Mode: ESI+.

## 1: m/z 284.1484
70.0655;0.04 [C4H8N+]
72.0810;0.11 [C4H10N+]
84.0808;0.03
88.0756;0.02
89.0597;0.39 [C4H9O2+ (loss of C10H13NO3)]
89.1073;0.07
90.0549;0.08 [C3H8NO2+ (loss of C11H14O3)]
93.0697;0.03
99.0440;0.03
107.0702;0.02
110.0712;0.03
121.0648;0.93 [C8H9O+ (loss of C6H13NO4)]
122.0680;0.06
128.0705;0.04
133.0859;0.21
142.1226;0.04
146.0811;0.17 [C6H12NO3+ (loss of C8H10O2)]
150.0913;0.05 [C9H12NO+ (loss of C5H10O4)]
151.0965;0.03
154.0845;0.02
177.1137;0.03
195.1230;0.20 [C8H19O5+ (loss of C6H3N)]
202.0925;0.05
239.1494;0.12
260.0975;0.06
261.0995;0.03
266.1383;1.00 [C14H20NO4+ (loss of H2O)]
267.1402;0.10
Call: Likely formula C14H21NO5 ([M+H]+, ion C14H22NO5+). Confidence 0.84. RT 0.5 min.

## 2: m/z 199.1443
56.9652;0.07
70.0654;0.26 [C4H8N+ (loss of C6H11NO2)]
72.0810;0.15 [C4H10N+ (loss of C6H9NO2)]
84.0809;0.08 [C5H10N+ (loss of C5H9NO2)]
86.0965;0.07 [C5H12N+ (loss of C5H7NO2)]
100.0244;0.07
108.0443;0.08 [C6H6NO+ (loss of C4H13NO)]
112.0757;0.09 [C6H10NO+ (loss of C4H9NO)]
114.0662;0.05
123.0917;0.11 [C7H11N2+ (loss of C3H8O2)]
126.0913;0.05 [C7H12NO+ (loss of C3H7NO)]
137.1073;0.07 [C8H13N2+ (loss of C2H6O2)]
138.0915;0.07 [C8H12NO+ (loss of C2H7NO)]
149.0122;0.06
150.0914;0.18 [C9H12NO+ (loss of CH7NO)]
153.1020;0.08 [C8H13N2O+ (loss of C2H6O)]
154.0863;0.14 [C8H12NO2+ (loss of C2H7N)]
158.0811;0.08
159.0503;0.13
166.0975;0.08
167.1179;0.14 [C9H15N2O+ (loss of CH4O)]
176.9808;0.07
177.0606;0.09
181.0979;0.07
181.1335;0.38 [C10H17N2O+ (loss of H2O)]
182.0814;0.05
182.1171;0.09 [C10H16NO2+ (loss of NH3)]
199.1443;1.00 [C10H19N2O2+ precursor]
Call: Best ion formula, uncertain: C10H19N2O2+. Confidence 0.80. RT 0.6 min.

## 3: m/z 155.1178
56.9652;0.04
58.0656;0.02
59.0496;0.04 [C3H7O+ (loss of C5H8N2)]
72.9374;0.02
84.0809;0.03
95.0604;0.02
97.0648;0.05 [C6H9O+ (loss of C2H6N2)]
109.0760;0.13 [C6H9N2+ (loss of C2H6O)]
110.0714;0.09
112.0756;0.06 [C6H10NO+ (loss of C2H5N)]
113.9636;0.04
133.0342;0.02
137.1073;1.00 [C8H13N2+ (loss of H2O)]
138.0918;0.03
138.1110;0.05
155.1178;0.29 [C8H15N2O+ precursor]
Call: The ion is C8H15N2O+. Confidence 0.99. RT 0.6 min.

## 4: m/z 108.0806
55.0547;0.02 [C4H7+ (loss of C3H3N)]
56.9652;0.08
65.0389;0.01 [C5H5+ (loss of C2H5N)]
67.0546;0.01
75.0099;0.01
79.0544;0.01
80.0496;0.01
81.0336;0.01
81.0700;0.01
82.0177;0.01
84.0151;0.03
84.0809;0.01
86.0064;0.01
91.0228;0.01
91.0542;0.24 [C7H7+ (loss of NH3)]
92.0576;0.01
93.0203;0.01
93.0573;0.19 [C6H7N+•]
94.0606;0.01
95.0491;0.01
96.0332;0.01
96.0417;0.01
100.0242;0.02
103.0241;0.01
105.0384;0.01
106.0651;0.01
108.0807;1.00 [C7H10N+ precursor]
Call: Likely formula C7H9N ([M+H]+, ion C7H10N+). Likely class: Benzene and substituted derivatives. Confidence 0.98. RT 0.6 min.
Chance of each structure for C7H9N [M+H]+: 4-Methylaniline, Cc1ccc(N)cc1 (0.19); o-Toluidine, Cc1ccccc1N (0.15); not listed (0.66)

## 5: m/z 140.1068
55.0547;0.05 [C4H7+ (loss of C4H7NO)]
56.9652;0.30
70.0654;0.63 [C4H8N+ (loss of C4H6O)]
71.0494;1.00 [C4H7O+ (loss of C4H7N)]
81.0700;0.06 [C6H9+ (loss of C2H5NO)]
82.0652;0.10 [C5H8N+ (loss of C3H6O)]
87.0441;0.05
91.0228;0.15
94.0652;0.13 [C6H8N+ (loss of C2H6O)]
95.0855;0.07 [C7H11+ (loss of CH3NO)]
96.0807;0.14 [C6H10N+ (loss of C2H4O)]
97.0648;0.08 [C6H9O+ (loss of C2H5N)]
98.0600;0.08 [C5H8NO+ (loss of C3H6)]
98.0964;0.29 [C6H12N+ (loss of C2H2O)]
100.0237;0.14
100.9910;0.05
104.0306;0.25
106.0176;0.08
112.0757;0.13 [C6H10NO+ (loss of C2H4)]
113.0359;0.21
115.0229;0.16
117.0384;0.11
119.0015;0.09
122.0964;0.26 [C8H12N+ (loss of H2O)]
126.0438;0.44
128.0401;0.05
129.0202;0.17
140.1070;0.71 [C8H14NO+ precursor]
Call: Likely formula C8H13NO ([M+H]+, ion C8H14NO+). Confidence 0.93. RT 0.6 min.

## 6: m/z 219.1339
60.0448;1.00 [C2H6NO+ (loss of C7H13NO3)]
72.0810;0.09 [C4H10N+ (loss of C5H9NO4)]
85.0650;0.06
86.0965;0.69 [C5H12N+ (loss of C4H7NO4)]
87.0554;0.07 [C3H7N2O+ (loss of C6H12O3)]
88.0757;0.08
95.0491;0.06
113.0597;0.05
124.0757;0.07
126.0439;0.05
128.1070;0.07 [C7H14NO+ (loss of C2H5NO3)]
130.0500;0.05
131.0703;0.07
132.1019;0.83 [C6H14NO2+ (loss of C3H5NO2)]
136.0618;0.26
139.0515;0.31
142.0863;0.05
156.1019;0.09
161.0473;0.09
172.1332;0.12
173.1282;0.48 [C8H17N2O2+ (loss of CH2O2)]
174.1122;0.05
178.0500;0.05
184.0968;0.20 [C9H14NO3+ (loss of H2O + NH3)]
191.0586;0.06
201.1235;0.07 [C9H17N2O3+ (loss of H2O)]
202.1076;0.07 [C9H16NO4+ (loss of NH3)]
219.1339;0.13 [C9H19N2O4+ precursor]
Call: [M+H]+ of C9H18N2O4. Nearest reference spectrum Serylleucine, CC(C)CC(NC(=O)C(N)CO)C(=O)O; the fit is partial, so an isomer is as likely. The spectrum does not separate it from Ser-Ile (CCC(C)C(NC(=O)C(N)CO)C(=O)O). (Carboxylic acids and derivatives). RT 0.6 min.

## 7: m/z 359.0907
70.0654;0.24 [C4H8N+]
72.0811;0.04 [C4H10N+]
86.0965;0.06 [C5H12N+]
89.0598;0.03
116.0706;1.00 [C5H10NO2+]
117.0744;0.02
136.0757;0.16 [C8H10NO+]
216.0330;0.14 [C8H10NO4S+ (loss of C6H9NO3)]
359.0906;0.06 [C14H19N2O7S+ precursor]
Call: Likely formula C14H18N2O7S ([M+H]+, ion C14H19N2O7S+). Likely class: Carboxylic acids and derivatives. Confidence 0.99. RT 0.6 min.
Chance of each structure for C14H18N2O7S [M+H]+: NC(Cc1ccc(OS(=O)(=O)O)cc1)C(=O)N1CCCC1C(=O)O (in silico) (0.21); not listed (0.79)

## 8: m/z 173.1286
56.9652;0.11
59.0608;0.95 [C2H7N2+ (loss of C6H10O2)]
70.0654;0.14 [C4H8N+ (loss of C4H9NO2)]
71.0494;0.07 [C4H7O+ (loss of C4H10N2O)]
72.0446;0.07 [C3H6NO+ (loss of C5H11NO)]
72.0810;0.30 [C4H10N+ (loss of C4H7NO2)]
74.0602;0.12 [C3H8NO+ (loss of C5H9NO)]
84.0808;0.10 [C5H10N+ (loss of C3H7NO2)]
84.9598;0.06
86.0601;0.70 [C4H8NO+ (loss of C4H9NO)]
86.0965;0.39 [C5H12N+ (loss of C3H5NO2)]
87.0441;0.53 [C4H7O2+ (loss of C4H10N2)]
88.0757;0.35 [C4H10NO+ (loss of C4H7NO)]
98.0600;0.07 [C5H8NO+ (loss of C3H9NO)]
100.0756;1.00 [C5H10NO+ (loss of C3H7NO)]
110.0600;0.06 [C6H8NO+ (loss of C2H9NO)]
112.0756;0.15 [C6H10NO+ (loss of C2H7NO)]
114.0913;0.19 [C6H12NO+ (loss of C2H5NO)]
115.0753;0.13 [C6H11O2+ (loss of C2H6N2)]
126.0913;0.12 [C7H12NO+ (loss of CH5NO)]
127.0865;0.25 [C6H11N2O+ (loss of C2H6O)]
128.1069;0.14 [C7H14NO+ (loss of CH3NO)]
130.0862;0.08 [C6H12NO2+ (loss of C2H5N)]
131.1178;0.10 [C6H15N2O+ (loss of C2H2O)]
144.1019;0.07 [C7H14NO2+ (loss of CH3N)]
156.1020;0.10 [C8H14NO2+ (loss of NH3)]
156.1384;0.16
173.1282;0.33 [C8H17N2O2+ precursor]
Call: The ion is C8H17N2O2+. May be an in-source fragment. Confidence 0.99. RT 0.7 min.

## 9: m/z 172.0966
56.0499;0.09 [C3H6N+ (loss of C5H8O3)]
56.9652;0.09
57.0340;0.08 [C3H5O+ (loss of C5H9NO2)]
59.0608;0.28
70.0654;0.13 [C4H8N+ (loss of C4H6O3)]
71.0494;0.37 [C4H7O+ (loss of C4H7NO2)]
72.0810;0.13 [C4H10N+ (loss of C4H4O3)]
84.0809;0.15 [C5H10N+ (loss of C3H4O3)]
84.9598;0.11
85.0649;0.21 [C5H9O+ (loss of C3H5NO2)]
86.0601;0.18 [C4H8NO+ (loss of C4H6O2)]
86.0965;0.12 [C5H12N+ (loss of C3H2O3)]
87.0441;0.13 [C4H7O2+ (loss of C4H7NO)]
88.0394;0.04 [C3H6NO2+ (loss of C5H8O)]
88.0757;0.05 [C4H10NO+ (loss of C4H4O2)]
108.0807;0.05 [C7H10N+ (loss of CH2O2 + H2O)]
112.0757;0.05 [C6H10NO+ (loss of C2H4O2)]
114.0913;0.07 [C6H12NO+ (loss of C2H2O2)]
116.0706;0.05 [C5H10NO2+ (loss of C3H4O)]
126.0913;1.00 [C7H12NO+ (loss of CH2O2)]
126.1275;0.05
127.0865;0.07
127.0949;0.04
149.0123;0.05
153.1386;0.06
154.0863;0.14 [C8H12NO2+ (loss of H2O)]
154.1226;0.13
172.0968;0.28 [C8H14NO3+ precursor]
Call: Likely formula C8H13NO3 ([M+H]+, ion C8H14NO3+). Confidence 0.92. RT 0.7 min.

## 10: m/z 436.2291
56.0500;0.05 [C3H6N+]
60.0448;0.16 [C2H6NO+]
70.0654;0.05 [C4H8N+]
74.0603;0.33 [C3H8NO+]
84.0445;0.24 [C4H6NO+]
86.0966;0.08 [C5H12N+]
96.0445;0.08 [C5H6NO+]
97.0284;0.03
98.0602;0.08 [C5H8NO+]
126.0550;1.00 [C6H8NO2+]
127.0390;0.05 [C6H7O3+]
132.1017;0.12 [C6H14NO2+]
138.0549;0.53 [C7H8NO2+]
144.0656;0.41 [C6H10NO3+]
163.0280;0.06
168.0656;0.14 [C8H10NO3+]
186.0760;0.45 [C8H12NO4+]
187.1445;0.10 [C9H19N2O2+]
188.0712;0.06 [C11H10NO2+]
189.0432;0.05
204.0866;0.52 [C8H14NO5+]
207.0537;0.12
215.1396;0.08 [C10H19N2O3+]
233.0698;0.15 [C15H9N2O+]
233.1496;0.58 [C10H21N2O4+]
234.1532;0.05
251.0797;0.07
277.0951;0.53
Call: Likely formula C18H33N3O9 ([M+H]+, ion C18H34N3O9+). Likely class: Organooxygen compounds. Confidence 0.98. RT 0.9 min.
Chance of each structure for C18H33N3O9 [M+H]+: CC(=O)NC1C(OC(C)C(N)C(=O)NC(CC(C)C)C(=O)O)OC(CO)C(O)C1O (in silico) (0.10); CCC(C)C(NC(=O)C(N)C(C)OC1OC(CO)C(O)C(O)C1NC(C)=O)C(=O)O (in silico) (0.06); not listed (0.84)

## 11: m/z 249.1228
56.9651;0.05
70.0653;0.04
72.0810;0.04 [C4H10N+ (loss of C9H7NO3)]
84.9597;0.06
86.0965;0.04
121.0648;0.04
130.0652;0.08 [C9H8N+ (loss of C4H9NO3)]
144.0807;0.41 [C10H10N+ (loss of C3H7NO3)]
146.0601;0.04
154.0650;0.07 [C11H8N+ (loss of C2H9NO3)]
158.0965;0.69 [C11H12N+ (loss of C2H5NO3)]
159.1008;0.04
160.0758;0.04 [C10H10NO+ (loss of C3H7NO2)]
168.0807;0.23 [C12H10N+ (loss of CH7NO3)]
170.0957;0.04
172.0757;0.52 [C11H10NO+ (loss of C2H7NO2)]
185.1073;0.04 [C12H13N2+ (loss of CH2O2 + H2O)]
186.0911;0.04 [C12H12NO+ (loss of CH5NO2)]
188.0706;0.18 [C11H10NO2+ (loss of C2H7NO)]
196.0755;0.11 [C13H10NO+ (loss of 2 H2O + NH3)]
203.0222;0.04
214.0862;0.54 [C13H12NO2+ (loss of H2O + NH3)]
215.0898;0.04
221.0334;0.04
231.1127;0.32 [C13H15N2O2+ (loss of H2O)]
232.0967;1.00 [C13H14NO3+ (loss of NH3)]
233.1008;0.08
249.1225;0.30 [C13H17N2O3+ precursor]
Call: Likely formula C13H16N2O3 ([M+H]+, ion C13H17N2O3+). Confidence 0.80. RT 0.9 min.
Chance of each structure for C13H16N2O3 [M+H]+: 2-amino-3-[2-(2-hydroxyethyl)-1H-indol-3-yl]propanoic acid, NC(Cc1c(CCO)[nH]c2ccccc12)C(=O)O (0.19); NC(CC12OCCC1Nc1ccccc12)C(=O)O (0.03); NC(CC12CCOC1Nc1ccccc12)C(=O)O (0.03); not listed (0.75)

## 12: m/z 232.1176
55.0547;0.06 [C4H7+ (loss of C6H11NO5)]
56.9652;0.03
70.0654;0.05 [C4H8N+ (loss of C6H10O5)]
72.0810;0.98 [C4H10N+ (loss of C6H8O5)]
73.0844;0.07
74.0603;0.04
84.0809;0.02
84.9598;0.06
86.0965;1.00 [C5H12N+ (loss of C5H6O5)]
87.0997;0.11
88.0758;0.07 [C4H10NO+ (loss of C6H8O4)]
98.0601;0.02
98.0963;0.02
100.0756;0.05 [C5H10NO+ (loss of C5H8O4)]
112.0757;0.03
116.0706;0.11 [C5H10NO2+ (loss of C5H8O3)]
117.0549;0.02
117.0740;0.03
118.0751;0.04
118.0862;0.04
126.0913;0.10 [C7H12NO+ (loss of C3H6O4)]
132.1019;0.05 [C6H14NO2+ (loss of C4H4O3)]
144.0812;0.04
144.1019;0.18 [C7H14NO2+ (loss of C3H4O3)]
172.0756;0.04
185.1646;0.04
186.1128;0.02
232.1200;0.10 [C10H18NO5+ precursor]
Call: Likely formula C10H17NO5 ([M+H]+, ion C10H18NO5+). Likely class: Carboxylic acids and derivatives. Confidence 0.95. RT 0.9 min.

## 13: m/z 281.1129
70.0290;0.24 [C3H4NO+]
70.0653;0.03
72.0810;0.09
74.0239;0.09
86.0601;0.05
86.0963;0.05
87.0441;0.05
88.0393;0.09 [C3H6NO2+ (loss of C10H11NO3)]
114.0911;0.04
120.0808;1.00 [C8H10N+ (loss of C5H7NO5)]
121.0649;0.04
121.0840;0.05
130.0651;0.04 [C9H8N+ (loss of C4H9NO5)]
131.0491;0.03 [C9H7O+ (loss of C4H10N2O4)]
136.0618;0.11
162.0411;0.08
166.0862;0.48 [C9H12NO2+ (loss of C4H5NO3)]
175.0868;0.07 [C10H11N2O+ (loss of C3H6O4)]
189.1022;0.05 [C11H13N2O+ (loss of C2H4O4)]
200.0706;0.11 [C12H10NO2+ (loss of CH7NO3)]
210.1600;0.08
211.1449;0.04
221.0924;0.04 [C11H13N2O3+ (loss of C2H4O2)]
235.1077;0.31 [C12H15N2O3+ (loss of CH2O2)]
240.0178;0.08
246.0758;0.05 [C13H12NO4+ (loss of H2O + NH3)]
258.0283;0.08
281.1122;0.09 [C13H17N2O5+ precursor]
Call: Tentative: Asp-Phe (C13H16N2O5, [M+H]+), c1ccccc1CC(N=C(O)C(N)CC(=O)O)C(=O)O, or a close isomer. Compound class: Organic acids and derivatives / Carboxylic acids and derivatives. RT 0.9 min.

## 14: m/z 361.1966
70.0653;0.09 [C4H8N+]
72.0809;0.08 [C4H10N+]
81.0335;0.06 [C5H5O+]
86.0965;0.21 [C5H12N+]
96.0442;0.08 [C5H6NO+]
98.0966;0.06 [C6H12N+]
114.0548;0.07 [C5H8NO2+]
116.0706;0.22 [C5H10NO2+]
164.1070;0.41 [C10H14NO+ (loss of C6H15NO6)]
166.1227;0.10 [C10H16NO+ (loss of C6H13NO6)]
167.0815;0.18 [C8H11N2O2+ (loss of C8H18O5)]
170.0808;0.06 [C8H12NO3+ (loss of C8H17NO4)]
182.1171;0.11 [C10H16NO2+ (loss of C6H13NO5)]
194.0809;0.11 [C10H12NO3+ (loss of C6H17NO4)]
196.0964;0.07 [C10H14NO3+ (loss of C6H15NO4)]
200.1279;1.00 [C10H18NO3+ (loss of C6H11NO4)]
210.1131;0.08 [C11H16NO3+ (loss of C5H13NO4)]
212.0910;0.05 [C10H14NO4+ (loss of C6H15NO3)]
218.1388;0.17 [C10H20NO4+ (loss of C6H9NO3)]
229.1551;0.06 [C11H21N2O3+ (loss of C5H8O4)]
251.0927;0.07 [C13H15O5+ (loss of C3H14N2O2)]
269.1032;0.05 [C13H17O6+ (loss of C3H12N2O)]
307.1645;0.92 [C16H23N2O4+ (loss of 3 H2O)]
308.1677;0.09
325.1752;0.56 [C16H25N2O5+ (loss of 2 H2O)]
326.1774;0.06
343.1872;0.12 [C16H27N2O6+ (loss of H2O)]
361.1937;0.10 [C16H29N2O7+ precursor]
Call: Likely formula C16H28N2O7 ([M+H]+, ion C16H29N2O7+). Likely class: Carboxylic acids and derivatives. Confidence 0.77. RT 0.9 min.

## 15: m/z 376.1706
70.0290;0.07 [C3H4NO+]
70.0654;0.14 [C4H8N+]
72.0810;0.11 [C4H10N+]
84.0445;0.36 [C4H6NO+]
84.0807;0.07 [C5H10N+]
86.0965;1.00 [C5H12N+]
88.0394;0.19 [C3H6NO2+]
98.0235;0.06 [C4H4NO2+]
102.0549;0.33 [C4H8NO2+]
116.0704;0.07 [C5H10NO2+]
129.1024;0.08 [C6H13N2O+]
132.1019;0.54 [C6H14NO2+]
157.0607;0.09 [C6H9N2O3+]
172.0605;0.07 [C7H10NO4+]
181.0609;0.56 [C8H9N2O3+ (loss of C7H17NO5)]
185.0558;0.06 [C7H9N2O4+ (loss of C8H17NO4)]
188.0711;0.09 [C11H10NO2+ (loss of C4H16N2O6)]
197.1280;0.11 [C10H17N2O2+ (loss of C5H9NO6)]
199.0711;0.25 [C8H11N2O4+ (loss of C7H15NO4)]
201.1234;0.06 [C9H17N2O3+ (loss of C6H9NO5)]
216.0979;0.06 [C8H14N3O4+ (loss of C7H12O4)]
217.0820;0.74 [C8H13N2O5+ (loss of C7H13NO3)]
227.0657;0.08 [C9H11N2O5+ (loss of C6H15NO3)]
243.1341;0.08 [C11H19N2O4+ (loss of C4H7NO4)]
244.0923;0.06 [C9H14N3O5+ (loss of C6H12O3)]
245.0763;0.44 [C9H13N2O6+ (loss of C6H13NO2)]
275.1095;0.07
314.1581;0.15
Call: Likely formula C15H25N3O8 ([M+H]+, ion C15H26N3O8+). Likely class: Polypeptides. Confidence 0.98. RT 0.9 min.
Chance of each structure for C15H25N3O8 [M+H]+: Asp-Glu-Leu, CC(C)CC(NC(=O)C(CCC(=O)O)NC(=O)C(N)CC(=O)O)C(=O)O (0.10); Asp-Glu-Ile, CCC(C)C(NC(=O)C(CCC(=O)O)NC(=O)C(N)CC(=O)O)C(=O)O (0.07); Glu-Asp-Ile, CCC(C)C(NC(=O)C(CC(=O)O)NC(=O)C(N)CCC(=O)O)C(=O)O (0.04); not listed (0.79)

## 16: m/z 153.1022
56.9652;0.07
67.0545;0.02 [C5H7+ (loss of C3H6N2O)]
69.0338;0.01
72.0810;0.02 [C4H10N+ (loss of C4H3NO)]
84.0151;0.02
94.0651;0.13 [C6H8N+ (loss of C2H5NO)]
95.0602;0.02 [C5H7N2+ (loss of C3H6O)]
102.0217;0.02
107.0491;0.03 [C7H7O+ (loss of CH6N2)]
108.0807;0.05 [C7H10N+ (loss of CH3NO)]
110.0600;0.02 [C6H8NO+ (loss of C2H5N)]
112.0756;0.04 [C6H10NO+ (loss of C2H3N)]
115.0228;0.02
123.0915;0.05 [C7H11N2+ (loss of CH2O)]
124.0758;0.01
124.0997;0.03
125.0708;0.02 [C6H9N2O+ (loss of C2H4)]
126.0913;0.03 [C7H12NO+ (loss of HCN)]
129.0202;0.03
130.0168;0.02
133.0334;0.02
134.0599;0.01
135.0439;0.01
135.0916;0.40 [C8H11N2+ (loss of H2O)]
136.0759;0.03 [C8H10NO+ (loss of NH3)]
136.0956;0.02
149.0122;0.03
153.1022;1.00 [C8H13N2O+ precursor]
Call: Likely formula C8H12N2O ([M+H]+, ion C8H13N2O+). Confidence 0.80. RT 0.9 min.

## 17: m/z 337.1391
70.0654;0.07 [C4H8N+]
72.0810;0.07 [C4H10N+]
86.0964;0.11 [C5H12N+]
120.0807;0.26 [C8H10N+]
128.1069;0.09 [C7H14NO+]
130.0651;0.36 [C9H8N+]
132.0807;0.25 [C9H10N+]
142.0498;0.16 [C6H8NO3+ (loss of C10H13NO3)]
144.0807;0.20 [C10H10N+ (loss of C6H11NO6)]
146.0600;0.51 [C9H8NO+ (loss of C7H13NO5)]
156.0808;0.28 [C11H10N+ (loss of C5H11NO6)]
168.0808;0.16 [C12H10N+ (loss of C4H11NO6)]
183.0918;0.13 [C12H11N2+ (loss of C4H10O6)]
188.0551;0.33 [C7H10NO5+ (loss of C9H11NO)]
188.0708;1.00 [C11H10NO2+ (loss of C5H11NO4)]
202.0860;0.23 [C12H12NO2+ (loss of C4H9NO4)]
210.0915;0.12 [C14H12NO+ (loss of C2H9NO5)]
228.1035;0.16
229.0970;0.91 [C13H13N2O2+ (loss of C3H8O4)]
235.1080;0.15 [C12H15N2O3+ (loss of C4H6O3)]
246.1125;0.19 [C14H16NO3+ (loss of C2H5NO3)]
273.1235;0.09 [C15H17N2O3+ (loss of CH2O2 + H2O)]
283.1069;0.12 [C16H15N2O3+ (loss of 3 H2O)]
291.0744;0.25 [C14H13NO6+•]
301.1176;0.27 [C16H17N2O4+ (loss of 2 H2O)]
302.1010;0.63 [C16H16NO5+ (loss of H2O + NH3)]
319.1286;0.26 [C16H19N2O5+ (loss of H2O)]
337.1361;0.09 [C16H21N2O6+ precursor]
Call: Likely formula C16H20N2O6 ([M+H]+, ion C16H21N2O6+). Confidence 0.98. RT 0.9 min.
Chance of each structure for C16H20N2O6 [M+H]+: NC(Cc1cn(C2OCC(O)C(O)C2O)c2ccccc12)C(=O)O (0.08); NC(Cc1c(C2OCC(O)C(O)C2O)[nH]c2ccccc12)C(=O)O (0.08); NC(Cc1cn(C2OC(CO)C(O)C2O)c2ccccc12)C(=O)O (in silico) (0.05); O=C(O)C1Cc2c([nH]c3ccccc23)C(C(O)C(O)C(O)CO)N1 (0.05); not listed (0.74)

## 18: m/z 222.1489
56.9652;0.03
72.0810;0.07 [C4H10N+ (loss of C9H10O2)]
73.0286;0.03
84.0808;0.02
84.9598;0.02
86.0964;0.03
93.0699;0.03
102.0913;0.05 [C5H12NO+ (loss of C8H8O)]
120.0807;0.18 [C8H10N+ (loss of C5H10O2)]
121.0647;1.00 [C8H9O+ (loss of C5H11NO)]
122.0678;0.04
130.0650;0.04
132.0444;0.02
148.0756;0.02
158.0600;0.03
166.0862;0.11 [C9H12NO2+ (loss of C4H8)]
175.0861;0.02
176.0705;0.04
176.1063;0.03
176.9801;0.03
177.1017;0.03
199.9956;0.03
204.1019;0.02
222.1479;0.15 [C13H20NO2+ precursor]
Call: The ion is C13H20NO2+. Confidence 0.99. RT 1.0 min.

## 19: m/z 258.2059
56.9652;0.05
58.0656;0.25 [C3H8N+]
70.0654;0.10 [C4H8N+ (loss of C10H20O3)]
72.0810;0.10 [C4H10N+ (loss of C10H18O3)]
81.0699;0.04 [C6H9+ (loss of C8H19NO3)]
84.0444;0.04 [C4H6NO+ (loss of C10H22O2)]
84.0808;0.08 [C5H10N+ (loss of C9H18O3)]
84.9597;0.06
85.0648;0.08 [C5H9O+ (loss of C9H19NO2)]
86.0965;0.13 [C5H12N+ (loss of C9H16O3)]
100.0756;0.30 [C5H10NO+ (loss of C9H18O2)]
101.0597;0.40 [C5H9O2+ (loss of C9H19NO)]
109.0760;0.09
114.0914;0.07 [C6H12NO+ (loss of C8H16O2)]
116.0704;0.04 [C5H10NO2+ (loss of C9H18O)]
118.0861;0.24 [C5H12NO2+ (loss of C9H16O)]
123.1167;0.13 [C9H15+ (loss of C5H13NO3)]
128.1070;0.06 [C7H14NO+ (loss of C7H14O2)]
142.1223;0.04 [C8H16NO+ (loss of C6H12O2)]
158.1176;0.76 [C8H16NO2+ (loss of C6H12O)]
170.0209;0.05
200.1277;0.08 [C10H18NO3+ (loss of C4H10)]
204.9333;0.04
211.1802;0.05
234.9511;0.23
242.1502;0.06
248.9400;0.08
258.2065;1.00 [C14H28NO3+ precursor]
Call: Likely formula C14H27NO3 ([M+H]+, ion C14H28NO3+). Confidence 0.91. RT 1.0 min.

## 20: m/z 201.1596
56.9647;0.08
57.0334;0.05 [C3H5O+ (loss of C7H16N2O)]
70.0654;0.06 [C4H8N+ (loss of C6H13NO2)]
72.0446;0.06 [C3H6NO+ (loss of C7H15NO)]
72.0810;0.30 [C4H10N+ (loss of C6H11NO2)]
72.9374;0.05
84.0809;0.07 [C5H10N+ (loss of C5H11NO2)]
84.9598;0.11
86.0601;0.09 [C4H8NO+ (loss of C6H13NO)]
86.0965;0.44 [C5H12N+ (loss of C5H9NO2)]
98.0600;0.14 [C5H8NO+ (loss of C5H13NO)]
112.0758;0.05 [C6H10NO+ (loss of C4H11NO)]
113.9637;0.12
114.0914;0.19 [C6H12NO+ (loss of C4H9NO)]
126.0913;0.06 [C7H12NO+ (loss of C3H9NO)]
128.1070;1.00 [C7H14NO+ (loss of C3H7NO)]
131.9742;0.09
138.0913;0.12 [C8H12NO+ (loss of C2H9NO)]
142.1227;0.19 [C8H16NO+ (loss of C2H5NO)]
145.1335;0.86 [C7H17N2O+ (loss of C3H4O)]
154.0861;0.07
156.1020;0.16 [C8H14NO2+ (loss of C2H7N)]
156.1384;0.13 [C9H18NO+ (loss of CH3NO)]
159.1491;0.14 [C8H19N2O+ (loss of C2H2O)]
184.0973;0.05
184.1331;0.22 [C10H18NO2+ (loss of NH3)]
185.1649;0.06
201.1594;0.24 [C10H21N2O2+ precursor]
Call: The ion is C10H21N2O2+. Likely class: Carboxylic acids and derivatives. Confidence 1.00. RT 1.0 min.

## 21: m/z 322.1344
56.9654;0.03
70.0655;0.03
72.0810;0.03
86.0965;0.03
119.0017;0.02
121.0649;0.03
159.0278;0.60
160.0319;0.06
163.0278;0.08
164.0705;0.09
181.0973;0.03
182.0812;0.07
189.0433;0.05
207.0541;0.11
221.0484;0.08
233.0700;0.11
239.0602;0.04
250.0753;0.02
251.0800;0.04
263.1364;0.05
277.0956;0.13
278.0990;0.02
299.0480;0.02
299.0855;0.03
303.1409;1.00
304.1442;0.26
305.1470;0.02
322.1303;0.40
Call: Unknown. RT 1.1 min.

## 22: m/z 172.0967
56.0499;0.09 [C3H6N+ (loss of C5H8O3)]
56.9652;0.03
70.0654;0.08 [C4H8N+ (loss of C4H6O3)]
71.0494;0.42 [C4H7O+ (loss of C4H7NO2)]
72.0810;0.03
75.0442;0.03
83.0856;0.02
84.0808;0.08 [C5H10N+ (loss of C3H4O3)]
84.9598;0.04
85.0648;0.09 [C5H9O+ (loss of C3H5NO2)]
86.0601;0.06 [C4H8NO+ (loss of C4H6O2)]
87.0679;0.04
88.0393;0.03
88.0756;0.05 [C4H10NO+ (loss of C4H4O2)]
91.0542;0.05 [C7H7+ (loss of CH7NO3)]
98.0964;0.06 [C6H12N+ (loss of C2H2O3)]
100.0756;0.04 [C5H10NO+ (loss of C3H4O2)]
101.0835;0.04
108.0807;0.06 [C7H10N+ (loss of CH2O2 + H2O)]
112.0757;0.03
112.1120;0.22
126.0913;1.00 [C7H12NO+ (loss of CH2O2)]
127.0947;0.05
154.0862;0.12 [C8H12NO2+ (loss of H2O)]
154.1225;0.13
172.0968;0.24 [C8H14NO3+ precursor]
Call: Likely formula C8H13NO3 ([M+H]+, ion C8H14NO3+). Confidence 0.85. RT 1.2 min.

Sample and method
Species: Homo sapiens
Acquired on: Q Exactive
Study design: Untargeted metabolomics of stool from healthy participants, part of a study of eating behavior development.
Material: stool
Extract: ethanol-water (9:1)
Method: C18 RP-UHPLC, Q Exactive, positive mode
Clinical group: healthy
Project: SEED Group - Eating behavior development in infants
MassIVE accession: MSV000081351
